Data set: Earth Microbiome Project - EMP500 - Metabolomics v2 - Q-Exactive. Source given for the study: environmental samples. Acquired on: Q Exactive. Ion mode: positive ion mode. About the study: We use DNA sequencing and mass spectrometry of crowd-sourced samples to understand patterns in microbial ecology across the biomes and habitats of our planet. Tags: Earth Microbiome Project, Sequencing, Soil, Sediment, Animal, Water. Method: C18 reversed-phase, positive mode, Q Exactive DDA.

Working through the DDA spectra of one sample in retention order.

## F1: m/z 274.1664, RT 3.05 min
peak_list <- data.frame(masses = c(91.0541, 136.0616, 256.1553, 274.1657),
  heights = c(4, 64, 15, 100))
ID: Tentative composition C14H20N5O+.
Fragment ions: 91.0541: C7H7+; 136.0616: C5H6N5+; 256.1553: C14H18N5+ (H2O lost); 274.1657: C14H20N5O+ (precursor)

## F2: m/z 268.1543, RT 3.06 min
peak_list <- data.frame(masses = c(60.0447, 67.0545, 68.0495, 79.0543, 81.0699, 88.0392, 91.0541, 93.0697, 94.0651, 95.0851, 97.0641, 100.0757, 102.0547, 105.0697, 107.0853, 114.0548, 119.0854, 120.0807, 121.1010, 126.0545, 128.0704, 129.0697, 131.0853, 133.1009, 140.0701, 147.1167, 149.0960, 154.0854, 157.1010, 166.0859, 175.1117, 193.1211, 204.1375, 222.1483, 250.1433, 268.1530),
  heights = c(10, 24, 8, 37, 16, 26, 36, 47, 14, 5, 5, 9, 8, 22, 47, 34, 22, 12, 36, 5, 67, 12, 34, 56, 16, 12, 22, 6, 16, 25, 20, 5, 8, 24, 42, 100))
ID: Composition C14H22NO4+; not identified further. Likely class: Carboxylic acids and derivatives.
Fragment ions: 60.0447: C2H6NO+; 67.0545: C5H7+; 68.0495: C4H6N+; 79.0543: C6H7+; 81.0699: C6H9+; 88.0392: C3H6NO2+; 91.0541: C7H7+; 93.0697: C7H9+; 94.0651: C6H8N+; 95.0851: C7H11+; 97.0641: C6H9O+; 100.0757: C5H10NO+; 102.0547: C4H8NO2+; 105.0697: C8H9+; 107.0853: C8H11+; 114.0548: C5H8NO2+; 119.0854: C9H11+; 120.0807: C8H10N+; 121.1010: C9H13+; 126.0545: C6H8NO2+; 128.0704: C6H10NO2+; 129.0697: C10H9+; 131.0853: C10H11+; 133.1009: C10H13+; 140.0701: C7H10NO2+; 147.1167: C11H15+; 149.0960: C10H13O+; 154.0854: C8H12NO2+; 157.1010: C12H13+; 166.0859: C9H12NO2+; 175.1117: C12H15O+ (C2H7NO3 lost); 204.1375: C13H18NO+ (CH2O2 + H2O lost); 222.1483: C13H20NO2+ (CH2O2 lost); 250.1433: C14H20NO3+ (H2O lost); 268.1530: C14H22NO4+ (precursor)

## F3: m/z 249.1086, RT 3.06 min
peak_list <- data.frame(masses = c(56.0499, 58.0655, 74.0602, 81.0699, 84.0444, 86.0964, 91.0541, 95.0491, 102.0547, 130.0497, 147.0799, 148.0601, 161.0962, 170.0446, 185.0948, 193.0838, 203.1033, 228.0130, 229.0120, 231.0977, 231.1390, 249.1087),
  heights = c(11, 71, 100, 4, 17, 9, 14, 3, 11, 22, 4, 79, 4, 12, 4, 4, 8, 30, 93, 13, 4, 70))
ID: Likely formula C9H16N2O6 ([M+H]+, ion C9H17N2O6+). Likely class: Carboxylic acids and derivatives.
Fragment ions: 56.0499: C3H6N+; 58.0655: C3H8N+; 74.0602: C3H8NO+; 84.0444: C4H6NO+; 86.0964: C5H12N+; 91.0541: C7H7+; 102.0547: C4H8NO2+; 130.0497: C5H8NO3+; 148.0601: C5H10NO4+; 170.0446: C7H8NO4+ (C2H9NO2 lost); 203.1033: C8H15N2O4+ (CH2O2 lost); 231.0977: C9H15N2O5+ (H2O lost); 249.1087: C9H17N2O6+ (precursor)
Ranked candidates for C9H16N2O6 [M+H]+: Thr-Glu, CC(O)C(N)C(=O)NC(CCC(=O)O)C(=O)O (0.53); other (0.47)

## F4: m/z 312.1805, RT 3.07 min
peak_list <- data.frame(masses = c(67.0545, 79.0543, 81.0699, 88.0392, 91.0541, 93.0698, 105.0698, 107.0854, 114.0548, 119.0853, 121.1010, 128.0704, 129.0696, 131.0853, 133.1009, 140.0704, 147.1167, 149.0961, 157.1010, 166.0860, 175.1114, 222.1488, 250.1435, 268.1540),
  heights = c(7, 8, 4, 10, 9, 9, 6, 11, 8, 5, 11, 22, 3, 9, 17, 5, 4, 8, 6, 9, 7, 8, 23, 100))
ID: Tentative composition C16H26NO5+.
Fragment ions: 67.0545: C5H7+; 79.0543: C6H7+; 81.0699: C6H9+; 88.0392: C3H6NO2+; 91.0541: C7H7+; 93.0698: C7H9+; 105.0698: C8H9+; 107.0854: C8H11+; 114.0548: C5H8NO2+; 119.0853: C9H11+; 121.1010: C9H13+; 128.0704: C6H10NO2+; 131.0853: C10H11+; 133.1009: C10H13+; 140.0704: C7H10NO2+; 147.1167: C11H15+; 149.0961: C10H13O+; 157.1010: C12H13+; 166.0860: C9H12NO2+; 175.1114: C12H15O+; 222.1488: C13H20NO2+ (C3H6O3 lost); 250.1435: C14H20NO3+ (C2H6O2 lost); 268.1540: C14H22NO4+ (C2H4O lost)

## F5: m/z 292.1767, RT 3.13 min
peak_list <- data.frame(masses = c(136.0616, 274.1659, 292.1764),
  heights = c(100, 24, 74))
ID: Likely formula C14H21N5O2 ([M+H]+, ion C14H22N5O2+).
Fragment ions: 136.0616: C5H6N5+; 274.1659: C14H20N5O+ (H2O lost); 292.1764: C14H22N5O2+ (precursor)
